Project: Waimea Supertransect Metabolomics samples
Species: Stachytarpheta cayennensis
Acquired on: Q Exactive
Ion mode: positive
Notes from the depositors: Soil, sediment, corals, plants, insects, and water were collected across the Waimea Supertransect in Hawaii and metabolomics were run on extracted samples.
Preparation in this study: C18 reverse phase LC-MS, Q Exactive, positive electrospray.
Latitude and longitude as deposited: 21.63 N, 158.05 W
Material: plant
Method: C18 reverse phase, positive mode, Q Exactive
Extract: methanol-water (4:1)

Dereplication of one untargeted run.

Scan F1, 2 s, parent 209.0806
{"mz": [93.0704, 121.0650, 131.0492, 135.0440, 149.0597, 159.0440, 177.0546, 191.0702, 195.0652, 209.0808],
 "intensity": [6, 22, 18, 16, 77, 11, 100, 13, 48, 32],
 "annotation": ["C7H9+", "C8H9O+", "C9H7O+", "C8H7O2+", "C9H9O2+", "C10H7O2+", "C10H9O3+", "C11H11O3+", "C10H11O4+", "C11H13O4+ (precursor)"]}
What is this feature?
Composition C11H13O4+; not identified further. Confidence 1.00.

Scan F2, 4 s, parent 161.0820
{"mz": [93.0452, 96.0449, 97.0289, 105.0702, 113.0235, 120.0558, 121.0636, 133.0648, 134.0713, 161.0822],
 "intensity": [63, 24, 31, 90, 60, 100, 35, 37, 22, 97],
 "annotation": ["C5H5N2+", "", "", "", "", "C6H6N3+", "C6H7N3+•", "", "C7H8N3+", "C8H9N4+ (precursor)"]}
Annotation?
Composition C8H9N4+; not identified further. Confidence 1.00.

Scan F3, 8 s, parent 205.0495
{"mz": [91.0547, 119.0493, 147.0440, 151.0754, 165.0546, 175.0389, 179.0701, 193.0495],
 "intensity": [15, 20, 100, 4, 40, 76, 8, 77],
 "annotation": ["C7H7+", "C8H7O+", "C9H7O2+", "", "", "C10H7O3+", "", ""]}
Which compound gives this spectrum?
Composition C11H9O4+; not identified further. Confidence 0.98.

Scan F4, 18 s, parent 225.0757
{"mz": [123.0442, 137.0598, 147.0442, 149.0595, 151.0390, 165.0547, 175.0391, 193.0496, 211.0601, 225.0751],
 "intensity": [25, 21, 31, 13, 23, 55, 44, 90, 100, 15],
 "annotation": ["C7H7O2+", "C8H9O2+", "C9H7O2+", "C9H9O2+", "C8H7O3+", "C9H9O3+", "C10H7O3+", "C10H9O4+", "C10H11O5+", "C11H13O5+ (precursor)"]}
Annotation?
Composition C11H13O5+; not identified further. Confidence 1.00.

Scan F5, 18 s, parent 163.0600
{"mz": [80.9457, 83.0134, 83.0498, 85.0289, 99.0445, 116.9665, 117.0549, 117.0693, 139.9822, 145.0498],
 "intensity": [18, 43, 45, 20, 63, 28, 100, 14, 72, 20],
 "annotation": ["", "C4H3O2+", "C5H7O+", "C4H5O2+", "C5H7O2+", "", "C5H9O3+", "", "", "C6H9O4+"]}
Which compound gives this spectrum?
Composition C6H11O5+; not identified further. Confidence 1.00.

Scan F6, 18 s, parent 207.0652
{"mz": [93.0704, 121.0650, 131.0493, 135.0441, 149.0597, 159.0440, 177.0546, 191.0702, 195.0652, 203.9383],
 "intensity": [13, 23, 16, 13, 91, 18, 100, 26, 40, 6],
 "annotation": ["C7H9+", "C8H9O+", "C9H7O+", "C8H7O2+", "C9H9O2+", "C10H7O2+", "C10H9O3+", "", "", ""]}
What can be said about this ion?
Composition C11H11O4+; not identified further. Confidence 0.99.

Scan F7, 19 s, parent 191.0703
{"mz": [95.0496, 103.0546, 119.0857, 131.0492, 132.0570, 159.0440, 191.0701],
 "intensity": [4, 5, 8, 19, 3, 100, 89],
 "annotation": ["C6H7O+", "C8H7+", "C9H11+", "C9H7O+", "", "C10H7O2+", "C11H11O3+ (precursor)"]}
Annotation?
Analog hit: Sinapyl alcohol | COc1cc(C=CCO)cc(OC)c1O | [M+H-H2O]+ | delta -2.0157 | -H2. That gives C11H11O3+. The formula is firmer than the structure. May be an in-source fragment of F6.

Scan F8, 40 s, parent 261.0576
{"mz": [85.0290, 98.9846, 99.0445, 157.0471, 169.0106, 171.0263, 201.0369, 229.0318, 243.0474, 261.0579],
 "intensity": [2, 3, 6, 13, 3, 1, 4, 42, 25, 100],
 "annotation": ["", "", "C5H7O2+", "C5H10NaO4+", "C5H6NaO5+", "", "C6H10NaO6+", "C7H10NaO7+", "C8H12NaO7+", "C8H14NaO8+ (precursor)"]}
What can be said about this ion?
Ion C8H14NaO8+, likely [M+Na]+ of C8H14O8; structure open. Confidence 0.98.

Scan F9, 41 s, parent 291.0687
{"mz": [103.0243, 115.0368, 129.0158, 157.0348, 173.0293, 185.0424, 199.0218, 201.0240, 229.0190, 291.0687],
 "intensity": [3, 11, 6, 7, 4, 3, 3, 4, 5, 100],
 "annotation": ["", "C3H8NaO3+", "C3H6NaO4+", "C3H9O7+", "C3H9O8+", "C6H10NaO5+", "C6H8NaO6+", "C4H9O9+", "", "C9H16NaO9+ (precursor)"]}
Identity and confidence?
Ion C9H16NaO9+, likely [M+Na]+ of C9H16O9; structure open. Confidence 0.97.

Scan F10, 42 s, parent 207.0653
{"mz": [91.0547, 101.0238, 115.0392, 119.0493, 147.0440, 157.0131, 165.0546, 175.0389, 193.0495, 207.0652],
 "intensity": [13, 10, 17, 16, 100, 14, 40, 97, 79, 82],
 "annotation": ["C7H7+", "C4H5O3+", "C5H7O3+", "C8H7O+", "C9H7O2+", "", "C9H9O3+", "C10H7O3+", "C10H9O4+", "C11H11O4+ (precursor)"]}
Annotation?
Composition C11H11O4+; not identified further. Confidence 1.00.

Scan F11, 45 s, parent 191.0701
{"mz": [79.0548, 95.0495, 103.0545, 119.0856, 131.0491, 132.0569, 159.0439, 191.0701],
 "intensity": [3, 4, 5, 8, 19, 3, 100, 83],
 "annotation": ["", "C6H7O+", "C8H7+", "C9H11+", "C9H7O+", "", "C10H7O2+", "C11H11O3+ (precursor)"]}
Identity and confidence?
Composition C11H11O3+; not identified further. Confidence 1.00.

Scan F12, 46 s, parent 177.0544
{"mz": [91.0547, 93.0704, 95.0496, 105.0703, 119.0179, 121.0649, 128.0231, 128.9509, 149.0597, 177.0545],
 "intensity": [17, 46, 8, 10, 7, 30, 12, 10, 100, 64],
 "annotation": ["C7H7+", "C7H9+", "C6H7O+", "C8H9+", "", "C8H9O+", "", "", "C9H9O2+", "C10H9O3+ (precursor)"]}
Identity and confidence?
Composition C10H9O3+; not identified further. Class: Benzofurans. Confidence 1.00.

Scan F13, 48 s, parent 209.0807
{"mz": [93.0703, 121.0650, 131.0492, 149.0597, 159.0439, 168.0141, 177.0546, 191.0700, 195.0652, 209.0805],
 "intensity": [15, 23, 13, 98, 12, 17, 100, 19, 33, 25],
 "annotation": ["C7H9+", "C8H9O+", "C9H7O+", "C9H9O2+", "C10H7O2+", "", "C10H9O3+", "C11H11O3+", "C10H11O4+", "C11H13O4+ (precursor)"]}
What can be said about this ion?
Composition C11H13O4+; not identified further. Confidence 1.00.

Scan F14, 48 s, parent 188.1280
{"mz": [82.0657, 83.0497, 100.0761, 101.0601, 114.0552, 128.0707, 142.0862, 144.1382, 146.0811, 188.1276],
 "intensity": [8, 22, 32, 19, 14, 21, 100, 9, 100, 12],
 "annotation": ["C5H8N+", "C5H7O+", "C5H10NO+", "C5H9O2+", "C5H8NO2+", "C6H10NO2+", "C7H12NO2+", "C8H18NO+", "C6H12NO3+", "C9H18NO3+ (precursor)"]}
What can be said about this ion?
Composition C9H18NO3+; not identified further. Confidence 0.99.

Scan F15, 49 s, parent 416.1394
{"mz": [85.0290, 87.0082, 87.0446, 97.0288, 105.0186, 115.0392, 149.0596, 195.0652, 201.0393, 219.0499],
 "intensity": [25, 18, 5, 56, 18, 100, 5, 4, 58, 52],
 "annotation": ["C4H5O2+", "C3H3O3+", "C4H7O2+", "C5H5O2+", "C3H5O4+", "C5H7O3+", "C9H9O2+", "C10H11O4+", "C8H9O6+", "C8H11O7+"]}
Best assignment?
Ion C14H26NO13+, likely [M+NH4]+ of C14H22O13; structure open. Class: Organooxygen compounds. Confidence 0.96.

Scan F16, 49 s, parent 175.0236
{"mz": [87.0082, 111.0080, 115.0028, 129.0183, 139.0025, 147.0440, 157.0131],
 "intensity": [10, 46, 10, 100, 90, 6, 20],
 "annotation": ["C3H3O3+", "C5H3O3+", "C4H3O4+", "C5H5O4+", "", "", "C6H5O5+"]}
Which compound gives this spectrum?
Composition C6H7O6+; not identified further. May be an in-source fragment. Confidence 1.00.

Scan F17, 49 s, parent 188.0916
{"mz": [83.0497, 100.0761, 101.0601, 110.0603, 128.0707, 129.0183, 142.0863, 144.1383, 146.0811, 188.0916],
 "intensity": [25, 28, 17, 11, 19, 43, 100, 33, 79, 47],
 "annotation": ["C5H7O+", "C5H10NO+", "C5H9O2+", "C6H8NO+", "C6H10NO2+", "C5H5O4+", "C7H12NO2+", "", "C6H12NO3+", "C8H14NO4+ (precursor)"]}
Which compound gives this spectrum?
Ion C8H14NO4+, likely [M+H]+ of C8H13NO4; structure open. Confidence 0.91.
Chance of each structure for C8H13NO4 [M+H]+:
- 5-(acetamidomethyl)oxolane-2-carboxylic acid, CC(=O)NCC1CCC(C(=O)O)O1 0.08
- 6-acetamido-2-oxohexanoic acid, CC(=O)NCCCCC(=O)C(=O)O 0.04
- something else 0.88

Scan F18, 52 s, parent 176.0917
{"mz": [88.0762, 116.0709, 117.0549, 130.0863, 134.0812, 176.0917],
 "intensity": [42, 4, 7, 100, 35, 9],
 "annotation": ["C4H10NO+", "", "C5H9O3+", "C6H12NO2+", "C5H12NO3+", "C7H14NO4+ (precursor)"]}
Best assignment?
Composition C7H14NO4+; not identified further. Confidence 1.00.

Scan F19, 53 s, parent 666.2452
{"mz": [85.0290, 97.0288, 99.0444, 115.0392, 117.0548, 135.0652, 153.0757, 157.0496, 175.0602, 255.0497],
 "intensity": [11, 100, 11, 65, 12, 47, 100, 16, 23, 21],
 "annotation": ["C4H5O2+", "C5H5O2+", "C5H7O2+", "C5H7O3+", "C5H9O3+", "C5H11O4+", "C5H13O5+", "C7H9O4+", "C7H11O5+", "C11H11O7+"]}
What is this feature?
Composition C24H44NO20+; not identified further. Class: Organooxygen compounds. Confidence 0.98.

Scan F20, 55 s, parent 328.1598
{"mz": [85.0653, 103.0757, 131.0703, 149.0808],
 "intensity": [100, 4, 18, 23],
 "annotation": ["C5H9O+", "", "C6H11O3+", "C6H13O4+"]}
Identity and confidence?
Composition C12H26NO9+; not identified further. Confidence 0.99.
